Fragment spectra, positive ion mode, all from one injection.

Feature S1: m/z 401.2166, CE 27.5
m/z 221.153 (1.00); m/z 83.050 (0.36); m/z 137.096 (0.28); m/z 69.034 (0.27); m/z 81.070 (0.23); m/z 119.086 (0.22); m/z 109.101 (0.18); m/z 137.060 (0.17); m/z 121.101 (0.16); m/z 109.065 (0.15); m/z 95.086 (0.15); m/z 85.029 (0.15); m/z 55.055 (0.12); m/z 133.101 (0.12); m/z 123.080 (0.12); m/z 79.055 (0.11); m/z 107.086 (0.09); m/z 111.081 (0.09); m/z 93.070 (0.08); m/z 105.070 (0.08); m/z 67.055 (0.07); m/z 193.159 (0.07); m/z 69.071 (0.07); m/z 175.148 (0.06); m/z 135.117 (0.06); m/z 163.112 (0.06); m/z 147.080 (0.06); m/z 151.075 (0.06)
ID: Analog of icariside B5 (CC1=CC(=O)CC(C)(C)C1(O)CCC(C)OC1OC(CO)C(O)C(O)C1O); mass difference +12.0000, +C. Likely C20H32O8, observed as [M+H]+. Treat the relationship as a lead only.

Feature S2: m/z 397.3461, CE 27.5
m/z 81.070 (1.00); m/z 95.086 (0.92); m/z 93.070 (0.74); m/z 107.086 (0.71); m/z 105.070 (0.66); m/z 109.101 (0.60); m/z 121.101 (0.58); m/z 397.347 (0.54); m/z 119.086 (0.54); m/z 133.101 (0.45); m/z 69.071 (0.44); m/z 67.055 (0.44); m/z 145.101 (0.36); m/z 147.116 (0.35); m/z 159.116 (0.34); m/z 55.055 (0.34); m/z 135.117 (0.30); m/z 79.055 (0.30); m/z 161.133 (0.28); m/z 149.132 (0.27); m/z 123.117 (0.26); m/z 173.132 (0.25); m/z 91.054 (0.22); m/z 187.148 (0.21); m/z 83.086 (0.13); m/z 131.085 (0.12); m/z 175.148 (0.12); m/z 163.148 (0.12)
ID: Ion formula C28H45O+; adduct and structure open. Class: Steroids and steroid derivatives.

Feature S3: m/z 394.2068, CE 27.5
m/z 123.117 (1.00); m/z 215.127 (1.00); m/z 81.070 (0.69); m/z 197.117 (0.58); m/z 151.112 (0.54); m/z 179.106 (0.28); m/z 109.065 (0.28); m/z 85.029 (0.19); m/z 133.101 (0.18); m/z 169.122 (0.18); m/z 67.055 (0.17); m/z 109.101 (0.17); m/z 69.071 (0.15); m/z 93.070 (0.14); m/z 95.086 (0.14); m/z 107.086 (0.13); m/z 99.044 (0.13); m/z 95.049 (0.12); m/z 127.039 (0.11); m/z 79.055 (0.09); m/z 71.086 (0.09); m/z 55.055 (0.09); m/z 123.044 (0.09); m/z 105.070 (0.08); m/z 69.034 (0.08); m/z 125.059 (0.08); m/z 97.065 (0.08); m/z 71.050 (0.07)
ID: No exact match. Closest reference: Deoxyloganic acid (Not validated), CC1CCC2C(C(=O)O)=COC(OC3OC(CO)C(O)C(O)C3O)C12 ([M+NH4]+ 378.1759), shifted by +16.0313 (+CH4). That gives C17H28O9 ([M+NH4]+). The link is tentative. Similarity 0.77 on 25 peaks.

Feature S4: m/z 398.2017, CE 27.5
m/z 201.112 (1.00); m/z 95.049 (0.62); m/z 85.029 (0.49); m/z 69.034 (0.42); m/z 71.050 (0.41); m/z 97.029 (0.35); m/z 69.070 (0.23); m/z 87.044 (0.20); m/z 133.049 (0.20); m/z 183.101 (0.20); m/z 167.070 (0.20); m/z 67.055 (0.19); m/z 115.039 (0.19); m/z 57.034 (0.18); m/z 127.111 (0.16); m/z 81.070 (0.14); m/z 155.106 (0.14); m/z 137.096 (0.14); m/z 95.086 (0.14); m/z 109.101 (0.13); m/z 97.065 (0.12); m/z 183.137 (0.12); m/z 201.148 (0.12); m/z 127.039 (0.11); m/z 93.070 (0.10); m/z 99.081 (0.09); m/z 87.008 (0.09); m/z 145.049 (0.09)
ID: Likely formula C16H28O10 ([M+NH4]+, ion C16H32NO10+).

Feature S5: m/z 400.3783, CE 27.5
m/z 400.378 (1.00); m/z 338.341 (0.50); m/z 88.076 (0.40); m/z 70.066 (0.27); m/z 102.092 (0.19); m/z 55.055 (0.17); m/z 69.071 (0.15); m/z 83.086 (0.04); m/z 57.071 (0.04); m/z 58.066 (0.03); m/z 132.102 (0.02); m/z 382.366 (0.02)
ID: Likely formula C24H49NO3 ([M+H]+, ion C24H50NO3+). Class: Organonitrogen compounds.
Chance of each structure: 34% CCCCCCCCC=CCCCCCCCCN(CCO)CCOCCO as [M+H]+ | 4% tris(2-hydroxyethyl)-[(Z)-octadec-9-enyl]azanium, CCCCCCCCC=CCCCCCCCC[N+](CCO)(CCO)CCO as [M]+ | 62% not listed

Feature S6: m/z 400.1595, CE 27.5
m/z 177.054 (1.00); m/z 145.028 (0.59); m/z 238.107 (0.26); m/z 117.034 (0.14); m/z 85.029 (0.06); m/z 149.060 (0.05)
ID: Likely formula C18H25NO9 ([M+H]+, ion C18H26NO9+).
Chance of each structure for C18H25NO9 [M+H]+: 13% COc1cc(C=CC(=O)NCCO)ccc1OC1OC(CO)C(O)C(O)C1O (in silico) | 4% COc1cc(C=CC(=O)NCCOC2OC(CO)C(O)C(O)C2O)ccc1O (in silico) | 83% not listed

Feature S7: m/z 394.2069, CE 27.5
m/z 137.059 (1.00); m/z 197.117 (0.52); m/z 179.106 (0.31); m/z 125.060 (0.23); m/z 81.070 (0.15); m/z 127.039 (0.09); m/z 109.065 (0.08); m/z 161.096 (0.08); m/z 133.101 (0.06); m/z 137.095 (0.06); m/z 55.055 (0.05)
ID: Likely formula C17H28O9 ([M+NH4]+, ion C17H32NO9+).

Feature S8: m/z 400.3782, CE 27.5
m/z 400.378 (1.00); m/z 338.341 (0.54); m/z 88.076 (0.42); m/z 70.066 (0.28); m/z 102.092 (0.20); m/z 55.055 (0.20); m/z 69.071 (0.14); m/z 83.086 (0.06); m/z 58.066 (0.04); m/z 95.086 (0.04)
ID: Likely formula C24H49NO3 ([M+H]+, ion C24H50NO3+). Class: Organonitrogen compounds.
Chance of each structure: 34% CCCCCCCCC=CCCCCCCCCN(CCO)CCOCCO as [M+H]+ | 4% tris(2-hydroxyethyl)-[(Z)-octadec-9-enyl]azanium, CCCCCCCCC=CCCCCCCCC[N+](CCO)(CCO)CCO as [M]+ | 62% not listed

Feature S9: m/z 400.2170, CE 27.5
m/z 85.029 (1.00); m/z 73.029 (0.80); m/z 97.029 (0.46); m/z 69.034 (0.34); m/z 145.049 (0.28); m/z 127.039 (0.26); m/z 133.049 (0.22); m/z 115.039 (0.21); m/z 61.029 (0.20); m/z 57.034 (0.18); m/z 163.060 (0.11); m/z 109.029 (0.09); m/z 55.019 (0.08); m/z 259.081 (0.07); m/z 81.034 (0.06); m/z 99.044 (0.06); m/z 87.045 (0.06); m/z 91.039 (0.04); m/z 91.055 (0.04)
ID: Likely formula C16H30O10 ([M+NH4]+, ion C16H34NO10+). Class: Fatty Acyls.
Chance of each structure for C16H30O10 [M+NH4]+: 10% CC(C)CCOC1OC(COC2OCC(O)C(O)C2O)C(O)C(O)C1O | 8% CCCCCOC1OC(COC2OCC(O)C(O)C2O)C(O)C(O)C1O (in silico) | 82% not listed

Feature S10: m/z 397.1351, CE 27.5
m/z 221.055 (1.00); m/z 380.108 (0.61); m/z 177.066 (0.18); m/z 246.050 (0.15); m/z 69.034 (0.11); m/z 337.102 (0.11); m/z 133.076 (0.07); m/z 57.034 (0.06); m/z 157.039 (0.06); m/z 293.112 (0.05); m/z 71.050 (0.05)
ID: Ion formula probably C16H21N4O8+.

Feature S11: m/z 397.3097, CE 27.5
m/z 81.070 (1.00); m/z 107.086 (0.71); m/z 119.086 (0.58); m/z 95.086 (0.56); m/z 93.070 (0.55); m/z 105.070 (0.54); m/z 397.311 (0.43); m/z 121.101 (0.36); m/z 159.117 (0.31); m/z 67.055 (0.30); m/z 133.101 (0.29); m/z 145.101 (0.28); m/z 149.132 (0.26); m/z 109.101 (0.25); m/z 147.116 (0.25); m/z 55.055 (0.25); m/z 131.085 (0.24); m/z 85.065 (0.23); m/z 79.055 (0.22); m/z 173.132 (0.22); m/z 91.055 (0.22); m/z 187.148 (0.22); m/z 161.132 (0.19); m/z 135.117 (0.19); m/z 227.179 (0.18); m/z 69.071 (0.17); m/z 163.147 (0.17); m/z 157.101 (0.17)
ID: Ion formula C27H41O2+; adduct and structure open. Class: Steroids and steroid derivatives.
Chance of each structure: 22% 3beta,7alpha-Dihydroxy-5-cholestenoate, CC(CCCC(C)C1CCC2C3C(O)C=C4CC(O)CCC4(C)C3CCC12C)C(=O)O as [M+H-2H2O]+ | 4% CC(CCCC(C)C1CCC2C3C=CC4=CC(O)CCC4(C)C3CCC12C)C(=O)O as [M+H-H2O]+ | 4% 3beta,4beta-dihydroxycholest-5-en-26-oate, CC(CCCC(C)C1CCC2C3CC=C4C(O)C(O)CCC4(C)C3CCC12C)C(=O)O as [M+H-2H2O]+ | 70% not listed

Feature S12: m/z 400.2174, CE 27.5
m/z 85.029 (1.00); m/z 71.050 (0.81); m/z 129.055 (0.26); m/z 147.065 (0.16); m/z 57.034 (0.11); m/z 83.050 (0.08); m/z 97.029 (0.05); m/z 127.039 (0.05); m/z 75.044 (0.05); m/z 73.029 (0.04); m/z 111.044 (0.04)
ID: Likely formula C16H30O10 ([M+NH4]+, ion C16H34NO10+).
Chance of each structure for C16H30O10 [M+NH4]+: 8% CCCCOC1OC(COC2OC(C)C(O)C(O)C2O)C(O)C(O)C1O (in silico) | 6% CC1OC(OCC2OC(OC(C)(C)C)C(O)C(O)C2O)C(O)C(O)C1O | 4% CCCCOC1OC(CO)C(O)C(O)C1OC1OC(C)C(O)C(O)C1O (in silico) | 3% CCC(C)OC1OC(COC2OC(C)C(O)C(O)C2O)C(O)C(O)C1O (in silico) | 79% not listed

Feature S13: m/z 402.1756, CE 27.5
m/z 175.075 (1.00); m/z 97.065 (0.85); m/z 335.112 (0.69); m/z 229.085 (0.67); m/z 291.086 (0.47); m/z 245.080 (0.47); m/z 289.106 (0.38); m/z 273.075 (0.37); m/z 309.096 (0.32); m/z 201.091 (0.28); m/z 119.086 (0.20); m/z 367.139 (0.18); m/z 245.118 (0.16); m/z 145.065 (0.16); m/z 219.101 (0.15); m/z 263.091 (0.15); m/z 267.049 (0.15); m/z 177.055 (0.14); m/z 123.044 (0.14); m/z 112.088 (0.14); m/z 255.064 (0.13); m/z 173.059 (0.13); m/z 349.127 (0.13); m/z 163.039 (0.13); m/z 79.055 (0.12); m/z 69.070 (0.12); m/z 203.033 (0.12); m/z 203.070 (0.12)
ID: Likely formula C18H24O9 ([M+NH4]+, ion C18H28NO9+).
Chance of each structure for C18H24O9 [M+NH4]+: 13% spicatolide G, COCC1=C2C(OC(C)=O)CC3(C)OC2(OC1=O)C(O)C1(C)CCC3(O)O1 | 87% not listed

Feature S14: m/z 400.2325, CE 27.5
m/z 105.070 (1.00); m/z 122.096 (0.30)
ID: The ion is best explained as C20H34NO7+.

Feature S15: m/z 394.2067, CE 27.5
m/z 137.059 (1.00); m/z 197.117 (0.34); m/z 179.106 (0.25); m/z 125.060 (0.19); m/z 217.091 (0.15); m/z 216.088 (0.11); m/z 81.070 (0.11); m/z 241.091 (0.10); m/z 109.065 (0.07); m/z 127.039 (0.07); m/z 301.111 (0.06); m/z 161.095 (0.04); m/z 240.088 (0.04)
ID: Likely formula C17H28O9 ([M+NH4]+, ion C17H32NO9+).

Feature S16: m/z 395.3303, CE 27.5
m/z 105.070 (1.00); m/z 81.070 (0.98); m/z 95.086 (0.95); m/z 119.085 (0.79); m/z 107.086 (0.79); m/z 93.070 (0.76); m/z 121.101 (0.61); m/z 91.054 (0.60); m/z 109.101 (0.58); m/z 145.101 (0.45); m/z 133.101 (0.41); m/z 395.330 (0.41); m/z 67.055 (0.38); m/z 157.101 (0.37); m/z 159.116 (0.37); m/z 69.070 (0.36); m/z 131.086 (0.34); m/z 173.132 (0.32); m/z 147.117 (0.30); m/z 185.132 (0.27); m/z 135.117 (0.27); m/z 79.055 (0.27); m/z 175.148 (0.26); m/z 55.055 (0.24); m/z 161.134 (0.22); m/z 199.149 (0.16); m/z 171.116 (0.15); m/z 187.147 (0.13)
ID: Ion formula C28H43O+; adduct and structure open.

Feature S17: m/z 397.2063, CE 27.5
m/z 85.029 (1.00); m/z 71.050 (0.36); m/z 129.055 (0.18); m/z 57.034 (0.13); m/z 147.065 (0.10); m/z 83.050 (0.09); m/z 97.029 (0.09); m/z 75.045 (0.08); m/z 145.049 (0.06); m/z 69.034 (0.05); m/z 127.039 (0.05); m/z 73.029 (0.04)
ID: Likely formula C17H32O10 ([M+H]+, ion C17H33O10+). Class: Fatty Acyls.
Chance of each structure for C17H32O10 [M+H]+: 6% CCC(C)COC1OC(COC2OC(C)C(O)C(O)C2O)C(O)C(O)C1O | 4% CCCC(C)OC1OC(COC2OC(C)C(O)C(O)C2O)C(O)C(O)C1O | 90% not listed

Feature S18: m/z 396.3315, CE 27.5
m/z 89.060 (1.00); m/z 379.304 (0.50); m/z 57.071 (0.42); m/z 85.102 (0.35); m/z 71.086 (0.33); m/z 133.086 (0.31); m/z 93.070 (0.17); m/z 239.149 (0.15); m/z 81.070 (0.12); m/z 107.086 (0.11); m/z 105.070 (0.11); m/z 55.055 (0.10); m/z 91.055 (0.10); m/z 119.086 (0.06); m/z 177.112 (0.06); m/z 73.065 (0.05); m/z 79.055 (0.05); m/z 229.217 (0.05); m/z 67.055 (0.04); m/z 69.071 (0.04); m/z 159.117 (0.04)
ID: Likely formula C20H42O6 ([M+NH4]+, ion C20H46NO6+). Class: Organooxygen compounds.
Chance of each structure for C20H42O6 [M+NH4]+: 52% 2-[2-[2-[2-(2-decoxyethoxy)ethoxy]ethoxy]ethoxy]ethanol, CCCCCCCCCCOCCOCCOCCOCCOCCO | 6% CCCCC(C)CCCCOCCOCCOCCOCCOCCO | 5% CCCCCCC(C)CCOCCOCCOCCOCCOCCO | 4% CC(C)CCCCCCCOCCOCCOCCOCCOCCO | 4% CCCCCC(C)CCCOCCOCCOCCOCCOCCO | 29% not listed

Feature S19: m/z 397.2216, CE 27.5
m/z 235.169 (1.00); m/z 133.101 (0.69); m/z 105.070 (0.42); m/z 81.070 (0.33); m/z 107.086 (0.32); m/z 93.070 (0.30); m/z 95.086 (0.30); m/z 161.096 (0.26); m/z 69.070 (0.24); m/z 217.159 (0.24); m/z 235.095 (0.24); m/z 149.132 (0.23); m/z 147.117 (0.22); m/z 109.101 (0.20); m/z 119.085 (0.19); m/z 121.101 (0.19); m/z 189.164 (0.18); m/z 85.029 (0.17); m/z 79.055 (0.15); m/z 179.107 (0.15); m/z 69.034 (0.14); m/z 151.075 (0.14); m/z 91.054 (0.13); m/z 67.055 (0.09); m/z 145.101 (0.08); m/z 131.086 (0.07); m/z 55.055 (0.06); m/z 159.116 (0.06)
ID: Likely formula C21H32O7 ([M+H]+, ion C21H33O7+).

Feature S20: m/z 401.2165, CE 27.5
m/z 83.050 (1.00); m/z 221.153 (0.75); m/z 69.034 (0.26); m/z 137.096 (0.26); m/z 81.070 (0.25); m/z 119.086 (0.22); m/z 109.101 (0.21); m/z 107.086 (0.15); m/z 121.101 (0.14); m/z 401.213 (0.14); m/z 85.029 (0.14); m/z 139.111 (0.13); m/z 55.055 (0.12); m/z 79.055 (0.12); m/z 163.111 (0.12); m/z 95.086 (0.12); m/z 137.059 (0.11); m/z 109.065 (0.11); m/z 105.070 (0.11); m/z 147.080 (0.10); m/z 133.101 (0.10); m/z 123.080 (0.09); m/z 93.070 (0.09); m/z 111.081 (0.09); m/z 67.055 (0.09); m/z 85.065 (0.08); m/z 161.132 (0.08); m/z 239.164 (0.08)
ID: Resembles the [M+H]+ spectrum of icariside B5 (CC1=CC(=O)CC(C)(C)C1(O)CCC(C)OC1OC(CO)C(O)C(O)C1O, m/z 389.2170); the precursor differs by +C. Ion C20H33O8+, neutral C20H32O8. The scaffold is a hypothesis.

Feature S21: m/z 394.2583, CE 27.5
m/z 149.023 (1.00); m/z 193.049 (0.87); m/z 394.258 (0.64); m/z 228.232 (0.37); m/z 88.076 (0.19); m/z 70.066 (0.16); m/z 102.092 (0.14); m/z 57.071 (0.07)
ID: Ion formula probably C22H36NO5+.

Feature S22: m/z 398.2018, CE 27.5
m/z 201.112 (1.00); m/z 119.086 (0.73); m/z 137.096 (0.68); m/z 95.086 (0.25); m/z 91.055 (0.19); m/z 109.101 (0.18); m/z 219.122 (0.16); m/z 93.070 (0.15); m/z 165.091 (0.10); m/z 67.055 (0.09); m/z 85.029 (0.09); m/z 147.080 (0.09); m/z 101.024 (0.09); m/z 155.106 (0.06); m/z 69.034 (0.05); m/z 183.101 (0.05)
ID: Likely formula C16H28O10 ([M+NH4]+, ion C16H32NO10+). Class: Fatty Acyls.

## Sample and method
Organism listed for the study: Cercis glabra
Acquired on: Q Exactive
Dataset: Reference metabolome of Cercis glabra, several tissues, redundant spectra removed
